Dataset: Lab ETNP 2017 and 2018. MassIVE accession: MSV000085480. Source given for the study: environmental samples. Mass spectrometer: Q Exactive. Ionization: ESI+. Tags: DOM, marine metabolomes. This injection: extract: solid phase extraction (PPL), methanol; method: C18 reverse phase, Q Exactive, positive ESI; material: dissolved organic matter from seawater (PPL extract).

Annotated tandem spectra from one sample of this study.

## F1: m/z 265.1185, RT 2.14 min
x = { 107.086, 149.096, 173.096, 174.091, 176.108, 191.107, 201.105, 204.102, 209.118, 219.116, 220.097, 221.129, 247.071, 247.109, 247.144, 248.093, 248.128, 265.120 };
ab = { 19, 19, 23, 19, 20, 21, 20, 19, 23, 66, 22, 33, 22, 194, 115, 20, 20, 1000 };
ion = ["C8H11+ (loss of C5H6N2O4)", "C10H13O+ (loss of C3H4N2O3)", "C12H13O+ (loss of CH4N2O3)", "C11H12NO+ (loss of C2H5NO3)", "C11H14NO+ (loss of C2H3NO3)", "C12H15O2+ (loss of CH2N2O2)", "", "C12H14NO2+ (loss of CH3NO2)", "C12H17O3+ (loss of CN2O)", "", "C12H14NO3+ (loss of CH3NO)", "C12H17N2O2+ (loss of CO2)", "", "C13H15N2O3+ (loss of H2O)", "", "C13H14NO4+ (loss of NH3)", "", "C13H17N2O4+ precursor"]
-> The ion is C13H17N2O4+. Estimated probability 1.00.

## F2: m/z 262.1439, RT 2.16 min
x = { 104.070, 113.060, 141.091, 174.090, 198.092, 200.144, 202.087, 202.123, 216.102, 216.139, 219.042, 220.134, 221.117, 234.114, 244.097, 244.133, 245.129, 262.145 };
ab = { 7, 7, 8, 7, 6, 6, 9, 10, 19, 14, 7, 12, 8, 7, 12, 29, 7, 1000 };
ion = ["C4H10NO2+ (loss of C11H10O)", "C6H9O2+ (loss of C9H11NO)", "C8H13O2+ (loss of C7H7NO)", "", "C13H12NO+ (loss of C2H8O2)", "C14H18N+ (loss of CH2O3)", "C12H12NO2+ (loss of C3H8O)", "C13H16NO+ (loss of C2H4O2)", "C13H14NO2+ (loss of C2H6O)", "C14H18NO+ (loss of CH2O2)", "", "C13H18NO2+ (loss of C2H2O)", "C13H17O3+ (loss of C2H3N)", "C13H16NO3+ (loss of C2H4)", "", "C15H18NO2+ (loss of H2O)", "", "C15H20NO3+ precursor"]
-> The ion is C15H20NO3+. Estimated probability 0.99.

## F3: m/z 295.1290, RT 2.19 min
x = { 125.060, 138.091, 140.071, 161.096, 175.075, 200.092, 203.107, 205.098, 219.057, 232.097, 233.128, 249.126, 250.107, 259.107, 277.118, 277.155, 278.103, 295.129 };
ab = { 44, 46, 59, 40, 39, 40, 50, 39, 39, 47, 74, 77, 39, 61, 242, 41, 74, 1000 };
ion = ["C7H9O2+ (loss of C7H10N2O3)", "C8H12NO+ (loss of C6H7NO4)", "C7H10NO2+ (loss of C7H9NO3)", "C11H13O+ (loss of C3H6N2O4)", "C11H11O2+ (loss of C3H8N2O3)", "C9H14NO4+ (loss of C5H5NO)", "C13H15O2+ (loss of CH4N2O3)", "C11H13N2O2+ (loss of C3H6O3)", "", "C13H14NO3+ (loss of CH5NO2)", "C13H17N2O2+ (loss of CH2O3)", "", "C13H16NO4+ (loss of CH3NO)", "C14H15N2O3+ (loss of 2 H2O)", "C14H17N2O4+ (loss of H2O)", "", "C14H16NO5+ (loss of NH3)", "C14H19N2O5+ precursor"]
-> The ion is C14H19N2O5+. Estimated probability 1.00.

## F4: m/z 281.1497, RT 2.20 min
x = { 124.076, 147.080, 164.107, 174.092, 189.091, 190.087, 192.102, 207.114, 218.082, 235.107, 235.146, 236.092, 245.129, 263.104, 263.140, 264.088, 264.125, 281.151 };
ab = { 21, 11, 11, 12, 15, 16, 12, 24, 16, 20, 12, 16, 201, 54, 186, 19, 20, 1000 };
ion = ["C7H10NO+ (loss of C7H11NO3)", "C10H11O+ (loss of C4H10N2O3)", "C10H14NO+ (loss of C4H7NO3)", "C11H12NO+ (loss of C3H9NO3)", "C12H13O2+ (loss of C2H8N2O2)", "C11H12NO2+ (loss of C3H9NO2)", "C11H14NO2+ (loss of C3H7NO2)", "C11H15N2O2+ (loss of C3H6O2)", "C12H12NO3+ (loss of C2H9NO)", "C12H15N2O3+ (loss of C2H6O)", "", "C12H14NO4+ (loss of C2H7N)", "C14H17N2O2+ (loss of 2 H2O)", "", "C14H19N2O3+ (loss of H2O)", "", "", "C14H21N2O4+ precursor"]
-> The ion is C14H21N2O4+. Estimated probability 0.99.
Candidates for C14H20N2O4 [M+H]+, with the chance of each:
  NCCCC(NC(Cc1ccccc1)C(=O)O)C(=O)O, p=0.15
  2,5-bis(propylamino)terephthalic acid, CCCNc1cc(C(=O)O)c(NCCC)cc1C(=O)O, p=0.09
  not listed, p=0.76

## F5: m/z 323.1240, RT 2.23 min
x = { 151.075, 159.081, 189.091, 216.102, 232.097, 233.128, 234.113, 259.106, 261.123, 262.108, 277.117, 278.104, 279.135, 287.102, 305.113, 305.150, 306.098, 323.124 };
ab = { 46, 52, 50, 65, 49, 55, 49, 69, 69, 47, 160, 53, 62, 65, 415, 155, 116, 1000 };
ion = ["C9H11O2+ (loss of C6H8N2O4)", "C11H11O+ (loss of C4H8N2O5)", "C12H13O2+ (loss of C3H6N2O4)", "C13H14NO2+ (loss of C2H5NO4)", "C13H14NO3+ (loss of C2H5NO3)", "C13H17N2O2+ (loss of C2H2O4)", "C13H16NO3+ (loss of C2H3NO3)", "C11H17NO6+•", "C14H17N2O3+ (loss of CH2O3)", "C14H16NO4+ (loss of CH3NO2)", "", "", "C14H19N2O4+ (loss of CO2)", "", "C15H17N2O5+ (loss of H2O)", "", "C15H16NO6+ (loss of NH3)", "C15H19N2O6+ precursor"]
-> The ion is C15H19N2O6+. Estimated probability 0.99.

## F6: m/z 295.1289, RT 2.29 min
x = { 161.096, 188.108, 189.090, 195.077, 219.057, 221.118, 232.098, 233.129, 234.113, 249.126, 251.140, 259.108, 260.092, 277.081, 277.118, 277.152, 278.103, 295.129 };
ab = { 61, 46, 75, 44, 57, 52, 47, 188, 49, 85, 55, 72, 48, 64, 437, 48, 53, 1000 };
ion = ["C11H13O+ (loss of C3H6N2O4)", "C12H14NO+ (loss of C2H5NO4)", "C12H13O2+ (loss of C2H6N2O3)", "C9H11N2O3+ (loss of C5H8O2)", "", "C13H17O3+ (loss of CH2N2O2)", "C13H14NO3+ (loss of CH5NO2)", "C13H17N2O2+ (loss of CH2O3)", "C13H16NO3+ (loss of CH3NO2)", "", "C13H19N2O3+ (loss of CO2)", "C14H15N2O3+ (loss of 2 H2O)", "C14H14NO4+ (loss of H2O + NH3)", "", "C14H17N2O4+ (loss of H2O)", "", "C14H16NO5+ (loss of NH3)", "C14H19N2O5+ precursor"]
-> The ion is C14H19N2O5+. Estimated probability 1.00.

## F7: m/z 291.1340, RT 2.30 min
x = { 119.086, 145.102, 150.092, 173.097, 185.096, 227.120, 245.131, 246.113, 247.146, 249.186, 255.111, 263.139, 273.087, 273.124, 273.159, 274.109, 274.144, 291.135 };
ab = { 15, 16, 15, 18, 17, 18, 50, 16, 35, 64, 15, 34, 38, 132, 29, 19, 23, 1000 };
ion = ["C9H11+ (loss of C6H8N2O4)", "C11H13+ (loss of C4H6N2O4)", "C9H12NO+ (loss of C6H7NO3)", "C12H13O+ (loss of C3H6N2O3)", "C13H13O+ (loss of C2H6N2O3)", "", "", "C14H16NO3+ (loss of CH3NO)", "", "", "", "C14H19N2O3+ (loss of CO)", "", "C15H17N2O3+ (loss of H2O)", "", "", "", "C15H19N2O4+ precursor"]
-> The ion is C15H19N2O4+. Estimated probability 0.98.

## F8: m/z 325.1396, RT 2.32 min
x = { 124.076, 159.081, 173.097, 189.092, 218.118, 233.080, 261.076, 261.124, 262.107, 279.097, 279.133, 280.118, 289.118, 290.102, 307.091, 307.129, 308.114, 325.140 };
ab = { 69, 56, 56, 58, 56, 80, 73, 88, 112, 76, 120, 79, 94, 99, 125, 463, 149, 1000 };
ion = ["C7H10NO+", "C11H11O+ (loss of C4H10N2O5)", "C12H13O+ (loss of C3H8N2O5)", "C12H13O2+ (loss of C3H8N2O4)", "C13H16NO2+ (loss of C2H5NO4)", "", "C14H13O5+ (loss of CH8N2O)", "C14H17N2O3+ (loss of CH2O2 + H2O)", "C14H16NO4+ (loss of CH5NO2)", "C13H15N2O5+ (loss of C2H6O)", "C14H19N2O4+ (loss of CH2O2)", "C14H18NO5+ (loss of CH3NO)", "C15H17N2O4+ (loss of 2 H2O)", "C15H16NO5+ (loss of H2O + NH3)", "", "C15H19N2O5+ (loss of H2O)", "", "C15H21N2O6+ precursor"]
-> The ion is C15H21N2O6+. Estimated probability 0.97.

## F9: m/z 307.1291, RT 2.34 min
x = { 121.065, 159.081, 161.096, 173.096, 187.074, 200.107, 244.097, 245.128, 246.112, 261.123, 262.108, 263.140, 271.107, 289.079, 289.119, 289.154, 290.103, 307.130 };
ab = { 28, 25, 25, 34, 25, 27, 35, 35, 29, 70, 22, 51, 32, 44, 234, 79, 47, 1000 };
ion = ["C8H9O+ (loss of C7H10N2O4)", "C11H11O+ (loss of C4H8N2O4)", "C11H13O+ (loss of C4H6N2O4)", "C12H13O+ (loss of C3H6N2O4)", "", "C13H14NO+ (loss of C2H5NO4)", "C14H14NO3+ (loss of CH5NO2)", "C14H17N2O2+ (loss of CH2O3)", "C14H16NO3+ (loss of CH3NO2)", "C14H17N2O3+ (loss of CH2O2)", "C14H16NO4+ (loss of CH3NO)", "C14H19N2O3+ (loss of CO2)", "C15H15N2O3+ (loss of 2 H2O)", "", "C15H17N2O4+ (loss of H2O)", "", "C15H16NO5+ (loss of NH3)", "C15H19N2O5+ precursor"]
-> The ion is C15H19N2O5+. Estimated probability 1.00.

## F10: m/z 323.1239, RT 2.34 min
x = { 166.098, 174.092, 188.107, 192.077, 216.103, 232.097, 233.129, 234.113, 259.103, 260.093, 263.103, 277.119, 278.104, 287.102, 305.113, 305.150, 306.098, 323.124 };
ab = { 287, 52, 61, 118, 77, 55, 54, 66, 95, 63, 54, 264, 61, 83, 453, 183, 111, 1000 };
ion = ["", "C11H12NO+ (loss of C4H7NO5)", "C12H14NO+ (loss of C3H5NO5)", "C11H12O3+•", "C13H14NO2+ (loss of C2H5NO4)", "C13H14NO3+ (loss of C2H5NO3)", "C13H17N2O2+ (loss of C2H2O4)", "C13H16NO3+ (loss of C2H3NO3)", "", "C14H14NO4+ (loss of CH5NO2)", "C13H15N2O4+ (loss of C2H4O2)", "C14H17N2O4+ (loss of CH2O2)", "", "", "C15H17N2O5+ (loss of H2O)", "", "C15H16NO6+ (loss of NH3)", "C15H19N2O6+ precursor"]
-> The ion is C15H19N2O6+. Estimated probability 0.99.

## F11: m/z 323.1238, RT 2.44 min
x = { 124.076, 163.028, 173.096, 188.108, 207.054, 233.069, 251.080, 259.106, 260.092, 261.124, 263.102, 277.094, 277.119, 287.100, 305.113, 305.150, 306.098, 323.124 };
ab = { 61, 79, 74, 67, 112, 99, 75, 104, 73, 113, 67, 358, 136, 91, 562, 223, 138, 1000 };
ion = ["C7H10NO+ (loss of C8H9NO5)", "", "C12H13O+ (loss of C3H6N2O5)", "C12H14NO+ (loss of C3H5NO5)", "C10H9NO4+•", "C12H11NO4+•", "", "C11H17NO6+•", "C14H14NO4+ (loss of CH5NO2)", "C14H17N2O3+ (loss of CH2O3)", "", "C14H15NO5+•", "C14H17N2O4+ (loss of CH2O2)", "", "C15H17N2O5+ (loss of H2O)", "", "C15H16NO6+ (loss of NH3)", "C15H19N2O6+ precursor"]
-> The ion is C15H19N2O6+. Estimated probability 0.95.

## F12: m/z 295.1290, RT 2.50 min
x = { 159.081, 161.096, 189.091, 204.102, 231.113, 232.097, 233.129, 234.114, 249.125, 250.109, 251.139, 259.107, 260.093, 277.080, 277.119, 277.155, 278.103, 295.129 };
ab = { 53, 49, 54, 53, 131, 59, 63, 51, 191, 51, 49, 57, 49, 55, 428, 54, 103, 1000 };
ion = ["C11H11O+ (loss of C3H8N2O4)", "C11H13O+ (loss of C3H6N2O4)", "C12H13O2+ (loss of C2H6N2O3)", "C12H14NO2+ (loss of C2H5NO3)", "C13H15N2O2+ (loss of CH2O2 + H2O)", "C13H14NO3+ (loss of CH5NO2)", "C13H17N2O2+ (loss of CH2O3)", "C13H16NO3+ (loss of CH3NO2)", "", "", "C13H19N2O3+ (loss of CO2)", "C14H15N2O3+ (loss of 2 H2O)", "", "", "C14H17N2O4+ (loss of H2O)", "", "C14H16NO5+ (loss of NH3)", "C14H19N2O5+ precursor"]
-> The ion is C14H19N2O5+. Estimated probability 1.00.

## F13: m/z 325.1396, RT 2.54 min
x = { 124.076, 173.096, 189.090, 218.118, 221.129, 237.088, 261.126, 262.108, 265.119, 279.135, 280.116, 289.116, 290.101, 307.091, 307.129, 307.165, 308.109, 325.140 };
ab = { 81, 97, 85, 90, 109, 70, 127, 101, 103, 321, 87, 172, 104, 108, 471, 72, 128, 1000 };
ion = ["C7H10NO+", "C12H13O+ (loss of C3H8N2O5)", "C12H13O2+ (loss of C3H8N2O4)", "C13H16NO2+ (loss of C2H5NO4)", "C12H17N2O2+ (loss of C3H4O4)", "C11H13N2O4+ (loss of C4H8O2)", "", "C14H16NO4+ (loss of CH5NO2)", "C13H17N2O4+ (loss of C2H4O2)", "C14H19N2O4+ (loss of CH2O2)", "", "", "", "", "C15H19N2O5+ (loss of H2O)", "", "", "C15H21N2O6+ precursor"]
-> The ion is C15H21N2O6+. Estimated probability 0.99.

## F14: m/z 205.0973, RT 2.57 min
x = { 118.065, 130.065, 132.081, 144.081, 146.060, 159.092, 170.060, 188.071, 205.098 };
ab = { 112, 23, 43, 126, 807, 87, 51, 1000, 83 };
ion = ["C8H8N+ (loss of C3H5NO2)", "C9H8N+ (loss of C2H5NO2)", "C9H10N+ (loss of C2H3NO2)", "C10H10N+ (loss of CH3NO2)", "C9H8NO+ (loss of C2H5NO)", "C10H11N2+ (loss of CH2O2)", "C11H8NO+ (loss of H2O + NH3)", "C11H10NO2+ (loss of NH3)", "C11H13N2O2+ precursor"]
-> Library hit: Tryptophan; C11H12N2O2; [M+H]+; O=C(O)C(N)Cc1c[nH]c2ccccc12. The spectrum does not separate it from O=C(O)CNCc1c[nH]c2ccccc12. Belongs to Organoheterocyclic compounds / Indoles and derivatives.

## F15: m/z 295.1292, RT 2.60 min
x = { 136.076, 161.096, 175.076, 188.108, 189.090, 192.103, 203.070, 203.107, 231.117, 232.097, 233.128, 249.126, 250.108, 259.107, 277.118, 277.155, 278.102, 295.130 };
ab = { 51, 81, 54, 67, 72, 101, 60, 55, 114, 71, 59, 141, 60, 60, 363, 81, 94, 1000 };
ion = ["C8H10NO+ (loss of C6H9NO4)", "C11H13O+ (loss of C3H6N2O4)", "C11H11O2+ (loss of C3H8N2O3)", "C12H14NO+ (loss of C2H5NO4)", "C12H13O2+ (loss of C2H6N2O3)", "C11H14NO2+ (loss of C3H5NO3)", "C12H11O3+ (loss of C2H8N2O2)", "C13H15O2+ (loss of CH4N2O3)", "", "C13H14NO3+ (loss of CH5NO2)", "C13H17N2O2+ (loss of CH2O3)", "", "C13H16NO4+ (loss of CH3NO)", "", "C14H17N2O4+ (loss of H2O)", "", "C14H16NO5+ (loss of NH3)", "C14H19N2O5+ precursor"]
-> The ion is C14H19N2O5+. Estimated probability 1.00.

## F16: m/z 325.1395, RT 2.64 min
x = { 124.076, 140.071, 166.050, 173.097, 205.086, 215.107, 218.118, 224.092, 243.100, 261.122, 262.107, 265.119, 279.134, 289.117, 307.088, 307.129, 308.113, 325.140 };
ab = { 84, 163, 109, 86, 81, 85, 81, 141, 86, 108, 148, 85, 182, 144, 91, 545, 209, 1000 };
ion = ["C7H10NO+", "C7H10NO2+ (loss of C8H11NO4)", "C8H8NO3+ (loss of C7H13NO3)", "C12H13O+ (loss of C3H8N2O5)", "C12H13O3+ (loss of C3H8N2O3)", "C14H15O2+ (loss of CH6N2O4)", "C13H16NO2+ (loss of C2H5NO4)", "C11H14NO4+ (loss of C4H7NO2)", "", "", "C14H16NO4+ (loss of CH5NO2)", "C13H17N2O4+ (loss of C2H4O2)", "C14H19N2O4+ (loss of CH2O2)", "", "", "C15H19N2O5+ (loss of H2O)", "C15H18NO6+ (loss of NH3)", "C15H21N2O6+ precursor"]
-> The ion is C15H21N2O6+. Estimated probability 0.99.

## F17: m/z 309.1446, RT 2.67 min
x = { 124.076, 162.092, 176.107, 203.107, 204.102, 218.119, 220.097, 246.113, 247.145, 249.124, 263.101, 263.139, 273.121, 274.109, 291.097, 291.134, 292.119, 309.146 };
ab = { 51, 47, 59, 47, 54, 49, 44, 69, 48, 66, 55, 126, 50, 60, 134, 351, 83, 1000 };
ion = ["C7H10NO+ (loss of C8H11NO4)", "C10H12NO+ (loss of C5H9NO4)", "C11H14NO+ (loss of C4H7NO4)", "C13H15O2+ (loss of C2H6N2O3)", "C12H14NO2+ (loss of C3H7NO3)", "C13H16NO2+ (loss of C2H5NO3)", "C12H14NO3+ (loss of C3H7NO2)", "C14H16NO3+ (loss of CH5NO2)", "C14H19N2O2+ (loss of CH2O3)", "C13H17N2O3+ (loss of C2H4O2)", "", "C14H19N2O3+ (loss of CH2O2)", "", "", "", "C15H19N2O4+ (loss of H2O)", "C15H18NO5+ (loss of NH3)", "C15H21N2O5+ precursor"]
-> The ion is C15H21N2O5+. Estimated probability 0.99.

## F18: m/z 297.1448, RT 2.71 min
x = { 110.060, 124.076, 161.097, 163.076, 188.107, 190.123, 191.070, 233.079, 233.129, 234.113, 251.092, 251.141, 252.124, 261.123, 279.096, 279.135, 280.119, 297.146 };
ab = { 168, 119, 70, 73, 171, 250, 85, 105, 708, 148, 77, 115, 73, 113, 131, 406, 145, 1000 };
ion = ["C6H8NO+ (loss of C8H13NO4)", "C7H10NO+ (loss of C7H11NO4)", "C11H13O+ (loss of C3H8N2O4)", "C10H11O2+ (loss of C4H10N2O3)", "C12H14NO+ (loss of C2H7NO4)", "C12H16NO+ (loss of C2H5NO4)", "C11H11O3+ (loss of C3H10N2O2)", "", "C13H17N2O2+ (loss of CH2O2 + H2O)", "C13H16NO3+ (loss of CH5NO2)", "C13H15O5+ (loss of CH6N2)", "", "", "C14H17N2O3+ (loss of 2 H2O)", "", "C14H19N2O4+ (loss of H2O)", "C14H18NO5+ (loss of NH3)", "C14H21N2O5+ precursor"]
-> The ion is C14H21N2O5+. Estimated probability 0.97.

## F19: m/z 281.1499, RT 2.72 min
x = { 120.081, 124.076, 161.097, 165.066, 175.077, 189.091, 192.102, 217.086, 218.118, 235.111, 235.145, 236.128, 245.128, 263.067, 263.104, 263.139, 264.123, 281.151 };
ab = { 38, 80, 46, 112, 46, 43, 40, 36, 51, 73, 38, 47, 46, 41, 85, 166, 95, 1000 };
ion = ["C8H10N+ (loss of C6H11NO4)", "C7H10NO+ (loss of C7H11NO3)", "C11H13O+ (loss of C3H8N2O3)", "C8H9N2O2+ (loss of C6H12O2)", "", "C12H13O2+ (loss of C2H8N2O2)", "C11H14NO2+ (loss of C3H7NO2)", "C13H13O3+ (loss of CH8N2O)", "C13H16NO2+ (loss of CH5NO2)", "", "C13H19N2O2+ (loss of CH2O2)", "C13H18NO3+ (loss of CH3NO)", "C14H17N2O2+ (loss of 2 H2O)", "", "", "C14H19N2O3+ (loss of H2O)", "C14H18NO4+ (loss of NH3)", "C14H21N2O4+ precursor"]
-> Best ion formula, uncertain: C14H21N2O4+. Estimated probability 0.77.

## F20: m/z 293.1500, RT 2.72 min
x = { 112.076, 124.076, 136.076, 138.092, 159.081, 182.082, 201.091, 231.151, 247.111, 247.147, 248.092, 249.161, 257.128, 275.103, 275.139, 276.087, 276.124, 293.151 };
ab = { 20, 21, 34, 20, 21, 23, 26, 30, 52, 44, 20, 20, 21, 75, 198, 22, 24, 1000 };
ion = ["C6H10NO+ (loss of C9H11NO3)", "C7H10NO+ (loss of C8H11NO3)", "C8H10NO+ (loss of C7H11NO3)", "C8H12NO+ (loss of C7H9NO3)", "C11H11O+ (loss of C4H10N2O3)", "C9H12NO3+ (loss of C6H9NO)", "C13H13O2+ (loss of C2H8N2O2)", "", "", "", "C13H14NO4+ (loss of C2H7N)", "C14H21N2O2+ (loss of CO2)", "C15H17N2O2+ (loss of 2 H2O)", "", "C15H19N2O3+ (loss of H2O)", "", "C15H18NO4+ (loss of NH3)", "C15H21N2O4+ precursor"]
-> The ion is C15H21N2O4+. Estimated probability 1.00.

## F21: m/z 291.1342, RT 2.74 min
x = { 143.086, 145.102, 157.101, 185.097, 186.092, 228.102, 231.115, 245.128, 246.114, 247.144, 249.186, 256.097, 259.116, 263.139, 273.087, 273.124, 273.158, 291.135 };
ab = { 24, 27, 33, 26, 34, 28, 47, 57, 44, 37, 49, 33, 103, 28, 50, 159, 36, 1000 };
ion = ["C11H11+ (loss of C4H8N2O4)", "C11H13+ (loss of C4H6N2O4)", "C12H13+ (loss of C3H6N2O4)", "C13H13O+ (loss of C2H6N2O3)", "C12H12NO+ (loss of C3H7NO3)", "C14H14NO2+ (loss of CH5NO2)", "", "", "", "C14H19N2O2+ (loss of CO2)", "", "C15H14NO3+ (loss of H2O + NH3)", "", "C14H19N2O3+ (loss of CO)", "", "C15H17N2O3+ (loss of H2O)", "", "C15H19N2O4+ precursor"]
-> The ion is C15H19N2O4+. Estimated probability 0.97.

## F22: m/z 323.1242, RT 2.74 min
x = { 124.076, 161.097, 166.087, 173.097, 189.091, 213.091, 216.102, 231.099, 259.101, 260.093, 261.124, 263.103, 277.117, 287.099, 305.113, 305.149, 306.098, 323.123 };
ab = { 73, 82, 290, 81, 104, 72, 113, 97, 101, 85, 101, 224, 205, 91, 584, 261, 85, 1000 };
ion = ["C7H10NO+ (loss of C8H9NO5)", "C11H13O+ (loss of C4H6N2O5)", "C9H12NO2+ (loss of C6H7NO4)", "C12H13O+ (loss of C3H6N2O5)", "C12H13O2+ (loss of C3H6N2O4)", "C14H13O2+ (loss of CH6N2O4)", "C13H14NO2+ (loss of C2H5NO4)", "", "", "C14H14NO4+ (loss of CH5NO2)", "C14H17N2O3+ (loss of CH2O3)", "C13H15N2O4+ (loss of C2H4O2)", "", "", "C15H17N2O5+ (loss of H2O)", "", "C15H16NO6+ (loss of NH3)", "C15H19N2O6+ precursor"]
-> The ion is C15H19N2O6+. Estimated probability 0.99.

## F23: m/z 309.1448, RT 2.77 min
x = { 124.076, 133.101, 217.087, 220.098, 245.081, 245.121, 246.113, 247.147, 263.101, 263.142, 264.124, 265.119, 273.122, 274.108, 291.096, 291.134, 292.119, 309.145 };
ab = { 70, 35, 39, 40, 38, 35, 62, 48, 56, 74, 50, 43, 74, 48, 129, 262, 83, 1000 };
ion = ["C7H10NO+ (loss of C8H11NO4)", "C10H13+ (loss of C5H8N2O5)", "C13H13O3+ (loss of C2H8N2O2)", "C12H14NO3+ (loss of C3H7NO2)", "C14H13O4+ (loss of CH8N2O)", "", "C14H16NO3+ (loss of CH5NO2)", "", "", "", "C14H18NO4+ (loss of CH3NO)", "C13H17N2O4+ (loss of C2H4O)", "", "C15H16NO4+ (loss of H2O + NH3)", "", "C15H19N2O4+ (loss of H2O)", "C15H18NO5+ (loss of NH3)", "C15H21N2O5+ precursor"]
-> The ion is C15H21N2O5+. Estimated probability 0.99.

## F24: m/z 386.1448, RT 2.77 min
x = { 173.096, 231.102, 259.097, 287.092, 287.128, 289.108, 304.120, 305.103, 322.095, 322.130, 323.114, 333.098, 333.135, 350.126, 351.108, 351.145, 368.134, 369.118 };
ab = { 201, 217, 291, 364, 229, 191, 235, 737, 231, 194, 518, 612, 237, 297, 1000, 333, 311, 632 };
ion = ["C12H13O+", "C14H15O3+ (loss of C3H9NO6)", "C15H15O4+ (loss of C2H9NO5)", "C16H15O5+ (loss of CH9NO4)", "", "C16H17O5+ (loss of CH7NO4)", "", "C16H17O6+ (loss of CH7NO3)", "", "", "", "C17H17O7+ (loss of 2 H2O + NH3)", "", "", "C17H19O8+ (loss of H2O + NH3)", "", "C17H22NO8+ (loss of H2O)", "C17H21O9+ (loss of NH3)"]
-> The ion is C17H24NO9+. Estimated probability 1.00.

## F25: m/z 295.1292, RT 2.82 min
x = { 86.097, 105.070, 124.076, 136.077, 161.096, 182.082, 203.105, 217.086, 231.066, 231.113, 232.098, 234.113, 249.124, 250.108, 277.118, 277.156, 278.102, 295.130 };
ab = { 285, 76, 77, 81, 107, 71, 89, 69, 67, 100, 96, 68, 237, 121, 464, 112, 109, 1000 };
ion = ["C5H12N+", "C8H9+ (loss of C6H10N2O5)", "C7H10NO+ (loss of C7H9NO4)", "C8H10NO+ (loss of C6H9NO4)", "C11H13O+ (loss of C3H6N2O4)", "C9H12NO3+ (loss of C5H7NO2)", "", "C13H13O3+ (loss of CH6N2O2)", "C13H11O4+ (loss of CH8N2O)", "C13H15N2O2+ (loss of CH2O2 + H2O)", "C13H14NO3+ (loss of CH5NO2)", "C13H16NO3+ (loss of CH3NO2)", "C13H17N2O3+ (loss of CH2O2)", "C13H16NO4+ (loss of CH3NO)", "C14H17N2O4+ (loss of H2O)", "", "C14H16NO5+ (loss of NH3)", "C14H19N2O5+ precursor"]
-> The ion is C14H19N2O5+. Estimated probability 1.00.

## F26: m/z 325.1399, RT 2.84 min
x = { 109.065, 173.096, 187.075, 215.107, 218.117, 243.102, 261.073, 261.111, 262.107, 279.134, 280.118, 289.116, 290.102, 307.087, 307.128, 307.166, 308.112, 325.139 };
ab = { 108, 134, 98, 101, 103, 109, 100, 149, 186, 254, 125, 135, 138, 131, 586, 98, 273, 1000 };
ion = ["C7H9O+", "C12H13O+ (loss of C3H8N2O5)", "C12H11O2+ (loss of C3H10N2O4)", "C14H15O2+ (loss of CH6N2O4)", "C13H16NO2+ (loss of C2H5NO4)", "", "", "", "C14H16NO4+ (loss of CH5NO2)", "C14H19N2O4+ (loss of CH2O2)", "C14H18NO5+ (loss of CH3NO)", "", "C15H16NO5+ (loss of H2O + NH3)", "", "C15H19N2O5+ (loss of H2O)", "", "", "C15H21N2O6+ precursor"]
-> The ion is C15H21N2O6+. Estimated probability 0.97.

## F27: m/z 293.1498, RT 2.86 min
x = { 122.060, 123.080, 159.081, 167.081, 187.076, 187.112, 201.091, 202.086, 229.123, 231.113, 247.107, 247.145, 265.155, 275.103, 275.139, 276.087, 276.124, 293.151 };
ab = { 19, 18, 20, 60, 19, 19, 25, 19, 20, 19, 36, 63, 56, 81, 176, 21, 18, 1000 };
ion = ["C7H8NO+ (loss of C8H13NO3)", "C8H11O+ (loss of C7H10N2O3)", "C11H11O+ (loss of C4H10N2O3)", "C8H11N2O2+ (loss of C7H10O2)", "C12H11O2+ (loss of C3H10N2O2)", "C13H15O+ (loss of C2H6N2O3)", "C13H13O2+ (loss of C2H8N2O2)", "C12H12NO2+ (loss of C3H9NO2)", "", "C13H15N2O2+ (loss of C2H6O2)", "C13H15N2O3+ (loss of C2H6O)", "", "C14H21N2O3+ (loss of CO)", "", "C15H19N2O3+ (loss of H2O)", "", "C15H18NO4+ (loss of NH3)", "C15H21N2O4+ precursor"]
-> The ion is C15H21N2O4+. Estimated probability 0.99.

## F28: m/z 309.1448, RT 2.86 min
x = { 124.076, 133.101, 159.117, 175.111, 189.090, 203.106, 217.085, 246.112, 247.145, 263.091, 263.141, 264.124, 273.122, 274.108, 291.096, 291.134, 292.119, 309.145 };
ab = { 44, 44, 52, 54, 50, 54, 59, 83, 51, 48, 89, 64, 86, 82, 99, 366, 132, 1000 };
ion = ["C7H10NO+ (loss of C8H11NO4)", "C10H13+ (loss of C5H8N2O5)", "C12H15+ (loss of C3H6N2O5)", "C12H15O+ (loss of C3H6N2O4)", "C12H13O2+ (loss of C3H8N2O3)", "", "", "C14H16NO3+ (loss of CH5NO2)", "C14H19N2O2+ (loss of CH2O3)", "C14H15O5+ (loss of CH6N2)", "", "C14H18NO4+ (loss of CH3NO)", "", "C15H16NO4+ (loss of H2O + NH3)", "", "C15H19N2O4+ (loss of H2O)", "C15H18NO5+ (loss of NH3)", "C15H21N2O5+ precursor"]
-> The ion is C15H21N2O5+. Estimated probability 0.99.

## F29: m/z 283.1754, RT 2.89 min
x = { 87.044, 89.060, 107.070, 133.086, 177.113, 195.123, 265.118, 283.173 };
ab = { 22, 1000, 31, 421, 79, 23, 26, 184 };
ion = ["C4H7O2+ (loss of C8H20O5)", "C4H9O2+ (loss of C8H18O5)", "", "C6H13O3+ (loss of C6H14O4)", "C8H17O4+ (loss of C4H10O3)", "C8H19O5+ (loss of C4H8O2)", "", "C12H27O7+ precursor"]
-> Hexaethylene glycol, C12H26O7, [M+H]+, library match (level 2). SMILES OCCOCCOCCOCCOCCOCCO
